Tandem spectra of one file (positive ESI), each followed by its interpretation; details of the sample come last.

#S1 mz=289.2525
289.252=100(precursor) 271.242=52(C20H31+ (loss of H2O)) 215.179=16(C16H23+ (loss of C4H10O)) 201.164=15(C15H21+ (loss of C5H12O)) 149.132=11(C11H17+ (loss of C9H16O)) 123.117=11(C9H15+ (loss of C11H18O)) 147.117=10(C11H15+ (loss of C9H18O)) 109.101=10(C8H13+ (loss of C12H20O)) 95.085=9(C7H11+ (loss of C13H22O)) 189.164=9(C14H21+ (loss of C6H12O)) 135.117=9(C10H15+ (loss of C10H18O)) 163.148=9(C12H19+ (loss of C8H14O)) 161.132=8(C12H17+ (loss of C8H16O)) 173.132=8(C13H17+ (loss of C7H16O)) 175.148=8(C13H19+ (loss of C7H14O)) 121.101=8(C9H13+ (loss of C11H20O)) 187.148=7(C14H19+ (loss of C6H14O)) 145.101=7(C11H13+ (loss of C9H20O))
Result: Ion formula C20H33O+; adduct and structure open. Likely class: Prenol lipids. Estimated probability 1.00. Observed at 18.9 min.

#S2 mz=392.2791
293.174=100(C17H25O4+ (loss of C6H13N)) 265.180=81(C16H25O3+ (loss of C7H13NO)) 100.112=30(C6H14N+) 237.112=28(C13H17O4+ (loss of C10H21N)) 294.178=21 167.107=20(C10H15O2+) 266.183=16 182.118=12(C10H16NO2+) 392.280=11(precursor) 209.117=8(C12H17O3+ (loss of C11H21NO)) 266.211=5(C16H28NO2+ (loss of C7H10O2)) 292.191=5(C17H26NO3+ (loss of C6H12O)) 238.115=5 100.039=4(C4H6NO2+) 181.049=4(C9H9O4+) 336.216=3 83.085=3 168.110=2
Result: C23H38NO4+; most likely C23H37NO4 as [M+H]+. No structure assigned. Estimated probability 0.94. Observed at 18.8 min.

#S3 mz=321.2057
289.179=100(C18H25O3+ (loss of CH4O)) 115.039=12(C5H7O3+) 290.183=11 233.153=1 233.117=1
Result: C19H29O4+; most likely C19H28O4 as [M+H]+. No structure assigned. Estimated probability 0.99. Observed at 18.8 min.
Possible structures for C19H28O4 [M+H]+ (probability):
methyl 4-(3,5-ditert-butyl-4-hydroxyphenyl)-4-oxobutanoate, COC(=O)CCC(=O)c1cc(C(C)(C)C)c(O)c(C(C)(C)C)c1, p=48%
COC(=O)CCC(=O)c1ccc(OCC(C)C)c(C(C)(C)C)c1, p=3%
other, p=49%

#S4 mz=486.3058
139.111=100(C9H15O+) 117.054=84(C5H9O3+) 111.116=49(C8H15+) 171.138=45(C10H19O2+) 97.101=28(C7H13+) 140.115=24 69.070=21(C5H9+) 121.101=15(C9H13+) 97.064=14(C6H9O+) 172.141=12 121.064=12(C8H9O+) 112.120=10 438.255=10 118.058=10 437.251=9(C24H37O7+ (loss of CH7NO)) 165.090=8(C10H13O2+) 87.044=8(C4H7O2+) 59.049=5(C3H7O+)
Result: C25H44NO8+; most likely C25H40O8 as [M+NH4]+. No structure assigned. Estimated probability 0.94. Observed at 18.8 min.

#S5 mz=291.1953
249.185=100(C16H25O2+ (loss of C2H2O)) 291.195=15(precursor) 250.188=14 235.133=1 161.096=1 233.154=1 203.107=1
Result: Ion formula C18H27O3+; adduct and structure open. Estimated probability 1.00. Observed at 17.9 min.

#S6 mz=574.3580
117.054=100(C5H9O3+) 139.112=54(C9H15O+) 111.117=34(C8H15+) 171.138=24(C10H19O2+) 97.101=21(C7H13+) 121.064=16(C8H9O+) 69.070=13(C5H9+) 59.049=8(C3H7O+) 165.091=8(C10H13O2+) 97.064=8(C6H9O+) 121.101=7(C9H13+) 118.058=7 140.115=6 161.081=5(C7H13O4+) 147.080=4(C10H11O+) 87.044=4 112.120=4 191.070=3
Result: C29H52NO10+; most likely C29H48O10 as [M+NH4]+. No structure assigned. Estimated probability 0.98. Observed at 18.6 min.

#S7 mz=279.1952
205.159=100(C14H21O+ (loss of C3H6O2)) 279.195=97(precursor) 149.096=61(C10H13O+ (loss of C7H14O2)) 191.107=55(C12H15O2+ (loss of C5H12O)) 223.133=54(C13H19O3+ (loss of C4H8)) 167.070=38(C9H11O3+ (loss of C8H16)) 115.039=30(C5H7O3+ (loss of C12H20)) 163.112=28(C11H15O+ (loss of C6H12O2)) 69.070=28(C5H9+) 155.070=25(C8H11O3+ (loss of C9H16)) 219.174=25(C15H23O+ (loss of C2H4O2)) 187.148=20(C14H19+ (loss of C3H8O3)) 57.070=19(C4H9+) 251.143=19 137.096=13(C9H13O+ (loss of C8H14O2)) 141.055=13(C7H9O3+ (loss of C10H18)) 247.169=12(C16H23O2+ (loss of CH4O)) 121.101=11(C9H13+ (loss of C8H14O3))
Result: Ion formula C17H27O3+; adduct and structure open. Estimated probability 1.00. Observed at 18.7 min.

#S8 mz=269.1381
209.117=100(C12H17O3+ (loss of C2H4O2)) 153.054=20(C8H9O3+ (loss of C6H12O2)) 237.112=16(C13H17O4+ (loss of CH4O)) 115.039=15(C5H7O3+ (loss of C9H14O2)) 181.049=13(C9H9O4+ (loss of C5H12O)) 181.086=12(C10H13O3+ (loss of C4H8O2)) 213.112=10(C11H17O4+ (loss of C3H4O)) 191.106=8(C12H15O2+ (loss of C2H6O3)) 111.044=7(C6H7O2+ (loss of C8H14O3)) 125.023=5(C6H5O3+ (loss of C8H16O2)) 219.101=4 157.049=3 111.080=3 210.120=3 181.122=3 163.112=2 57.070=2 153.091=2
Result: Ion formula C14H21O5+; adduct and structure open. Estimated probability 1.00. Observed at 17.8 min.

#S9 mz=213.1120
181.086=100(C10H13O3+ (loss of CH4O)) 125.023=72(C6H5O3+ (loss of C5H12O)) 153.091=44(C9H13O2+ (loss of C2H4O2)) 157.049=20(C7H9O4+ (loss of C4H8)) 213.109=15 125.096=13(C8H13O+ (loss of C3H4O3)) 57.070=9(C4H9+ (loss of C7H8O4)) 97.028=4(C5H5O2+ (loss of C6H12O2)) 157.101=4 185.096=3 171.117=3 185.132=3 143.034=2 139.075=2 111.080=2 171.081=2 107.085=1 195.117=1
Result: Ion formula C11H17O4+; adduct and structure open. Estimated probability 0.99. Observed at 17.7 min.

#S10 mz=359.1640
105.070=100(C8H9+) 245.096=70(C18H13O+ (loss of C6H10O2)) 323.143=56(C24H19O+ (loss of 2 H2O)) 217.101=25(C17H13+ (loss of C7H10O3)) 295.148=20(C23H19+ (loss of CH2O2 + H2O)) 219.116=17(C17H15+ (loss of C7H8O3)) 305.132=16(C24H17+ (loss of 3 H2O)) 281.132=13(C22H17+ (loss of C2H6O3)) 91.054=13(C7H7+) 219.080=12(C16H11O+ (loss of C8H12O2)) 232.088=12(C17H12O+•) 218.117=11 70.065=11 218.072=10 105.033=9(C7H5O+) 308.118=6 116.053=6 255.117=5(C20H15+ (loss of C4H8O3))
Result: Level 4: C24H23O3+. Observed at 18.2 min.

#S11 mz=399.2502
199.073=100(C6H16O5P+) 57.070=83(C4H9+) 101.096=79(C6H13O+) 98.984=70(H4O4P+) 143.010=68(C2H8O5P+) 83.085=62(C6H11+) 55.054=30(C4H7+) 125.000=26(C2H6O4P+) 59.049=8(C3H7O+) 200.077=6 102.099=5 299.160=5 58.073=4 116.994=4 243.099=3(C8H20O6P+ (loss of C10H20O)) 89.059=3(C4H9O2+) 84.088=3 142.122=3
Result: [M+H]+, C18H39O7P, CCCCOCCOP(=O)(OCCOCCCC)OCCOCCCC, Tri(butoxyethyl)phosphate [level 2] Regioisomers cannot be ruled out by MS2. Class: Organic phosphoric acids and derivatives. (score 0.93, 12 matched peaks). Observed at 18.8 min.

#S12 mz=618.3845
117.054=100(C5H9O3+) 139.112=45(C9H15O+) 111.117=28(C8H15+) 97.101=19(C7H13+) 171.138=18(C10H19O2+) 121.064=15(C8H9O+) 69.070=12(C5H9+) 59.049=10(C3H7O+) 165.091=7(C10H13O2+) 121.101=6(C9H13+) 97.064=5(C6H9O+) 118.058=5 147.081=5(C10H11O+) 161.081=5(C7H13O4+) 87.044=5(C4H7O2+) 140.115=4 89.059=3 191.071=3
Result: C31H56NO11+; most likely C31H52O11 as [M+NH4]+. No structure assigned. Estimated probability 0.98. Observed at 18.6 min.

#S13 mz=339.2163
115.039=100(C5H7O3+) 163.039=64(C9H7O3+ (loss of C10H24O2)) 279.195=60(C17H27O3+ (loss of C2H4O2)) 223.133=43(C13H19O3+ (loss of C6H12O2)) 195.065=41(C10H11O4+ (loss of C9H20O)) 283.153=35(C15H23O5+ (loss of C4H8)) 135.044=31(C8H7O2+) 251.127=29(C14H19O4+ (loss of C5H12O)) 227.091=27(C11H15O5+ (loss of C8H16)) 225.112=20(C12H17O4+ (loss of C7H14O)) 219.101=20 307.190=19(C18H27O4+ (loss of CH4O)) 191.107=14(C12H15O2+ (loss of C7H16O3)) 137.096=11(C9H13O+) 167.070=10(C9H11O3+ (loss of C10H20O2)) 282.146=9 165.091=9(C10H13O2+ (loss of C9H18O3)) 121.065=9(C8H9O+)
Result: C19H31O5+; most likely C19H30O5 as [M+H]+. No structure assigned. Estimated probability 0.91. Observed at 18.3 min.

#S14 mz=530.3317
117.054=100(C5H9O3+) 139.112=95(C9H15O+) 171.138=48(C10H19O2+) 111.117=45(C8H15+) 97.064=23(C6H9O+) 69.070=21(C5H9+) 121.065=20(C8H9O+) 97.101=19(C7H13+) 121.101=17(C9H13+) 140.115=13 481.279=10(C26H41O8+ (loss of CH7NO)) 118.058=8 172.141=6 59.049=6(C3H7O+) 165.091=6(C10H13O2+) 482.282=5 112.120=5 93.070=4(C7H9+)
Result: C27H48NO9+; most likely C27H44O9 as [M+NH4]+. No structure assigned. Estimated probability 0.97. Observed at 18.7 min.

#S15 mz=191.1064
191.106=100(precursor) 149.096=11(C10H13O+ (loss of C2H2O)) 163.111=9(C11H15O+ (loss of CO)) 145.101=5(C11H13+ (loss of CH2O2)) 135.117=3(C10H15+ (loss of C2O2)) 107.085=3(C8H11+ (loss of C4H4O2)) 121.101=3(C9H13+ (loss of C3H2O2)) 93.069=3(C7H9+ (loss of C5H6O2)) 131.085=2(C10H11+ (loss of C2H4O2)) 173.096=2(C12H13O+ (loss of H2O)) 135.080=2(C9H11O+ (loss of C3H4O)) 176.083=2(C11H12O2+•) 173.132=2 175.075=2(C11H11O2+ (loss of CH4)) 163.075=1(C10H11O2+ (loss of C2H4)) 119.085=1(C9H11+ (loss of C3H4O2)) 105.069=1(C8H9+ (loss of C4H6O2)) 149.060=1(C9H9O2+ (loss of C3H6))
Result: Ion formula C12H15O2+; adduct and structure open. Estimated probability 1.00. Observed at 17.8 min.

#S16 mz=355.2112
243.086=100(C11H15O6+ (loss of C8H16)) 179.034=65(C9H7O4+ (loss of C10H24O2)) 211.060=56(C10H11O5+ (loss of C9H20O)) 235.096=45 115.039=19(C5H7O3+) 239.127=17(C13H19O4+ (loss of C6H12O2)) 207.101=15(C12H15O3+ (loss of C7H16O3)) 267.122=14(C14H19O5+ (loss of C5H12O)) 183.065=11(C9H11O4+ (loss of C10H20O2)) 299.148=9(C15H23O6+ (loss of C4H8)) 323.185=9(C18H27O5+ (loss of CH4O)) 244.089=8 181.086=6(C10H13O3+ (loss of C9H18O3)) 295.190=6(C17H27O4+ (loss of C2H4O2)) 225.112=6(C12H17O4+ (loss of C7H14O2)) 151.039=5(C8H7O3+) 180.037=4 236.099=4
Result: C19H31O6+; most likely C19H30O6 as [M+H]+. No structure assigned. Estimated probability 0.98. Observed at 18.0 min.

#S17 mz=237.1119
209.117=100(C12H17O3+ (loss of CO)) 181.049=54(C9H9O4+ (loss of C4H8)) 153.054=43(C8H9O3+ (loss of C5H8O)) 237.112=41(precursor) 191.106=34(C12H15O2+ (loss of CH2O2)) 111.044=31(C6H7O2+ (loss of C7H10O2)) 219.101=14(C13H15O3+ (loss of H2O)) 181.122=12(C11H17O2+ (loss of C2O2)) 129.054=9(C6H9O3+ (loss of C7H8O)) 111.080=8(C7H11O+ (loss of C6H6O3)) 125.060=8(C7H9O2+ (loss of C6H8O2)) 163.039=7(C9H7O3+ (loss of C4H10O)) 195.101=7(C11H15O3+ (loss of C2H2O)) 163.112=6(C11H15O+ (loss of C2H2O3)) 135.044=6(C8H7O2+ (loss of C5H10O2)) 125.023=6(C6H5O3+ (loss of C7H12O)) 139.039=5(C7H7O3+ (loss of C6H10O)) 57.070=5(C4H9+ (loss of C9H8O4))
Result: Ion formula C13H17O4+; adduct and structure open. Estimated probability 0.99. Observed at 17.8 min.

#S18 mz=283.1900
237.185=100(C15H25O2+ (loss of CH2O2)) 265.179=20(C16H25O3+ (loss of H2O)) 181.122=10(C11H17O2+ (loss of C5H10O2)) 57.070=9(C4H9+) 209.117=8(C12H17O3+ (loss of C4H10O)) 141.054=8(C7H9O3+ (loss of C9H18O)) 238.188=7 199.096=6(C10H15O4+ (loss of C6H12)) 167.106=5(C10H15O2+ (loss of C6H12O2)) 153.091=5(C9H13O2+ (loss of C7H14O2)) 151.112=4(C10H15O+ (loss of C6H12O3)) 125.060=4 163.112=4 195.101=4 167.143=3 101.023=3 109.101=3 139.111=2
Result: C16H27O4+; most likely C16H26O4 as [M+H]+. No structure assigned. Estimated probability 0.99. Observed at 17.8 min.

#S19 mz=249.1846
249.184=100(precursor) 193.122=82(C12H17O2+ (loss of C4H8)) 207.138=14(C13H19O2+ (loss of C3H6)) 137.060=6(C8H9O2+ (loss of C8H16)) 194.126=5 57.070=4(C4H9+ (loss of C12H16O2)) 165.091=3 165.127=2 221.190=1 189.127=1 175.111=1 165.054=1 208.141=1 147.117=1 123.080=1 175.075=1
Result: Ion formula C16H25O2+; adduct and structure open. Estimated probability 1.00. Observed at 18.7 min.

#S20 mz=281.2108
115.039=100(C5H7O3+ (loss of C12H22)) 193.122=83(C12H17O2+ (loss of C5H12O)) 179.106=80(C11H15O2+ (loss of C6H14O)) 281.211=45(precursor) 151.112=26(C10H15O+ (loss of C7H14O2)) 133.101=26(C10H13+ (loss of C7H16O3)) 221.190=18(C15H25O+ (loss of C2H4O2)) 119.085=17(C9H11+ (loss of C8H18O3)) 225.148=16(C13H21O3+ (loss of C4H8)) 137.096=14(C9H13O+ (loss of C8H16O2)) 161.096=13 211.133=12(C12H19O3+ (loss of C5H10)) 147.117=9(C11H15+ (loss of C6H14O3)) 165.127=9(C11H17O+ (loss of C6H12O2)) 175.112=9 194.125=8 207.138=7(C13H19O2+ (loss of C4H10O)) 207.174=7(C14H23O+ (loss of C3H6O2))
Result: Ion formula C17H29O3+; adduct and structure open. Estimated probability 0.96. Observed at 18.4 min.

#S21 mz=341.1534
105.070=100(C8H9+) 245.096=82(C18H13O+ (loss of C6H8O)) 323.142=63(C24H19O+ (loss of H2O)) 218.072=38(C16H10O+•) 219.080=29(C16H11O+ (loss of C8H10O)) 219.117=24(C17H15+ (loss of C7H6O2)) 305.132=17(C24H17+ (loss of 2 H2O)) 217.101=17(C17H13+ (loss of C7H8O2)) 204.093=11(C16H12+•) 232.088=11(C17H12O+•) 295.147=11(C23H19+ (loss of CH2O2)) 105.033=10(C7H5O+) 91.053=7(C7H7+) 281.132=6(C22H17+ (loss of C2H4O2)) 157.101=6(C12H13+ (loss of C12H8O2)) 235.076=4 280.123=4 191.085=4(C15H11+ (loss of C9H10O2))
Result: Ion formula C24H21O2+; adduct and structure open. Estimated probability 0.99. Observed at 18.2 min.

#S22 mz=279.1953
247.169=100(C16H23O2+ (loss of CH4O)) 279.195=71(precursor) 219.174=21(C15H23O+ (loss of C2H4O2)) 163.112=16(C11H15O+ (loss of C6H12O2)) 248.173=10 191.107=8(C12H15O2+ (loss of C5H12O)) 135.117=7(C10H15+ (loss of C7H12O3)) 181.086=2 121.101=2 220.178=2 209.117=2 149.096=1 164.115=1
Result: Ion formula C17H27O3+; adduct and structure open. Estimated probability 0.99. Observed at 18.1 min.

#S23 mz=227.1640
195.138=100(C12H19O2+ (loss of CH4O)) 139.075=28(C8H11O2+ (loss of C5H12O)) 127.073=11 167.143=7(C11H19O+ (loss of C2H4O2)) 111.078=6 171.116=5 199.112=5 227.164=5(precursor) 209.117=4 185.097=4 185.132=4 149.132=4 171.101=3 100.110=3 109.062=3 109.099=3 57.068=3 57.071=3
Result: C13H23O3+; most likely C13H22O3 as [M+H]+. No structure assigned. Estimated probability 0.92. Observed at 17.9 min.
Possible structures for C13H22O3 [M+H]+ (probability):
Methyl dihydrojasmonate, CCCCCC1C(=O)CCC1CC(=O)OC, p=9%
other, p=91%

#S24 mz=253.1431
165.054=100(C9H9O3+ (loss of C5H12O)) 221.117=100(C13H17O3+ (loss of CH4O)) 193.122=60(C12H17O2+ (loss of C2H4O2)) 137.060=38(C8H9O2+ (loss of C6H12O2)) 115.039=27(C5H7O3+ (loss of C9H14O)) 153.054=23(C8H9O3+ (loss of C6H12O)) 133.101=20(C10H13+ (loss of C4H8O4)) 175.111=14(C12H15O+ (loss of C2H6O3)) 85.028=10(C4H5O2+ (loss of C10H16O2)) 147.117=8(C11H15+ (loss of C3H6O4)) 253.141=8(precursor) 197.080=8(C10H13O4+ (loss of C4H8)) 179.106=7(C11H15O2+ (loss of C3H6O2)) 235.132=7(C14H19O3+ (loss of H2O)) 222.120=6 177.127=6(C12H17O+ (loss of C2H4O3)) 203.106=5(C13H15O2+ (loss of CH6O2)) 161.096=5(C11H13O+ (loss of C3H8O3))
Result: Ion formula C14H21O4+; adduct and structure open. Estimated probability 1.00. Observed at 18.4 min.

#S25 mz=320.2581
149.132=100(C11H17+ (loss of C9H17NO2)) 320.258=65(precursor) 123.117=46(C9H15+ (loss of C11H19NO2)) 302.247=40(C20H32NO+ (loss of H2O)) 269.226=35 135.117=29(C10H15+ (loss of C10H19NO2)) 166.122=29(C10H16NO+ (loss of C10H18O)) 285.244=17(C20H31N+•) 284.237=16(C20H30N+ (loss of 2 H2O)) 107.085=15(C8H11+) 154.122=14(C9H16NO+ (loss of C11H18O)) 133.101=14(C10H13+ (loss of C10H21NO2)) 121.101=13(C9H13+ (loss of C11H21NO2)) 138.128=11(C9H16N+ (loss of C11H18O2)) 287.237=11 175.148=11(C13H19+ (loss of C7H15NO2)) 150.136=10 125.096=9(C8H13O+ (loss of C12H21NO))
Result: C20H34NO2+; most likely C20H33NO2 as [M+H]+. No structure assigned. Estimated probability 0.92. Observed at 18.8 min.

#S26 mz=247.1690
247.169=100(precursor) 219.174=38(C15H23O+ (loss of CO)) 163.112=29(C11H15O+ (loss of C5H8O)) 135.117=26(C10H15+ (loss of C6H8O2)) 191.106=12(C12H15O2+ (loss of C4H8)) 121.101=7(C9H13+ (loss of C7H10O2)) 229.158=3(C16H21O+ (loss of H2O)) 145.101=3(C11H13+ (loss of C5H10O2)) 187.112=3(C13H15O+ (loss of C3H8O)) 124.087=3 209.156=3 177.127=3(C12H17O+ (loss of C4H6O)) 159.117=3(C12H15+ (loss of C4H8O2)) 57.070=2(C4H9+ (loss of C12H14O2)) 187.148=2(C14H19+ (loss of C2H4O2)) 201.163=2(C15H21+ (loss of CH2O2)) 205.121=2(C13H17O2+ (loss of C3H6)) 173.132=2(C13H17+ (loss of C3H6O2))
Result: Ion formula C16H23O2+; adduct and structure open. Estimated probability 1.00. Co-elutes with S22, which gives this ion as a fragment: possibly formed in the source. Observed at 18.1 min.

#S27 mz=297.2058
237.184=100(C15H25O2+ (loss of C2H4O2)) 265.179=72(C16H25O3+ (loss of CH4O)) 209.117=58(C12H17O3+ (loss of C5H12O)) 122.071=41 115.039=27(C5H7O3+ (loss of C12H22O)) 223.132=24(C13H19O3+ (loss of C4H10O)) 181.122=20(C11H17O2+ (loss of C6H12O2)) 57.070=20(C4H9+) 163.112=19(C11H15O+ (loss of C6H14O3)) 191.106=18 219.174=16(C15H23O+ (loss of C2H6O3)) 127.075=14(C7H11O2+ (loss of C10H18O2)) 279.195=14(C17H27O3+ (loss of H2O)) 247.169=14(C16H23O2+ (loss of CH6O2)) 145.101=12(C11H13+ (loss of C6H16O4)) 111.044=12(C6H7O2+ (loss of C11H22O2)) 121.101=12(C9H13+ (loss of C8H16O4)) 109.101=10(C8H13+ (loss of C9H16O4))
Result: Ion formula C17H29O4+; adduct and structure open. Estimated probability 0.95. Observed at 17.9 min.

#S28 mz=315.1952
187.111=100(C13H15O+ (loss of C7H12O2)) 315.195=25(precursor) 188.115=10 199.111=10(C14H15O+ (loss of C6H12O2)) 269.190=9(C19H25O+ (loss of CH2O2)) 227.143=8(C16H19O+ (loss of C4H8O2)) 213.127=5(C15H17O+ (loss of C5H10O2)) 147.080=4(C10H11O+ (loss of C10H16O2)) 145.065=3(C10H9O+ (loss of C10H18O2)) 171.080=2(C12H11O+ (loss of C8H16O2)) 209.132=2(C16H17+ (loss of C4H10O3)) 131.085=2(C10H11+ (loss of C10H16O3)) 273.148=2(C17H21O3+ (loss of C3H6)) 251.179=2(C19H23+ (loss of CH2O2 + H2O)) 270.193=1 227.176=1 173.096=1(C12H13O+ (loss of C8H14O2)) 228.146=1
Result: [M+H]+ of 1,4a-dimethyl-9-oxo-7-propan-2-yl-3,4,10,10a-tetrahydro-2H-phenanthrene-1-carboxylic acid (C20H26O3); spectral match. CC(C)c1ccc2c(c1)C(=O)CC1C(C)(C(=O)O)CCCC21C A positional isomer or stereoisomer could give the same spectrum. Belongs to Lipids and lipid-like molecules > Prenol lipids. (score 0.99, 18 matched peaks). Observed at 18.0 min.

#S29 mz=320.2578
149.132=100(C11H17+ (loss of C9H17NO2)) 302.247=61(C20H32NO+ (loss of H2O)) 320.257=34(precursor) 269.226=25 175.148=19(C13H19+ (loss of C7H15NO2)) 107.085=17(C8H11+) 121.101=15(C9H13+ (loss of C11H21NO2)) 145.101=13(C11H13+ (loss of C9H21NO2)) 135.117=10(C10H15+ (loss of C10H19NO2)) 287.236=8 93.069=8(C7H9+) 274.216=7 229.195=6 123.117=6(C9H15+ (loss of C11H19NO2)) 147.116=6(C11H15+ (loss of C9H19NO2)) 161.132=6(C12H17+ (loss of C8H17NO2)) 109.101=5(C8H13+) 159.117=5(C12H15+ (loss of C8H19NO2))
Result: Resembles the [M+H]+ spectrum of rosiptor (C=C1CCC2C(CN)C(C3(C)CCC(O)CC3CO)CCC12C, m/z 322.2741); the precursor differs by -H2. That gives C20H33NO2 ([M+H]+). The scaffold is a hypothesis. Observed at 18.4 min.

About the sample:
Sample origin: Ostreopsis
Acquired on: LTQ Orbitrap Elite
Study design: Non-targeted LC-MS/MS of the exometabolome of an Ostreopsis dinoflagellate culture. Supernatant was extracted on PPL cartridges at pH 2 and pH 8 and compared with blanks and a palytoxin standard.
Extract: PPL solid phase extraction at pH 2
Material: culture supernatant
Dataset: Non-targted LC-MS/MS of Ostreopsis exometabolome from culture PPL extracts and PLTX standard
Tags: Ostreopsis, DOM, exometabolome
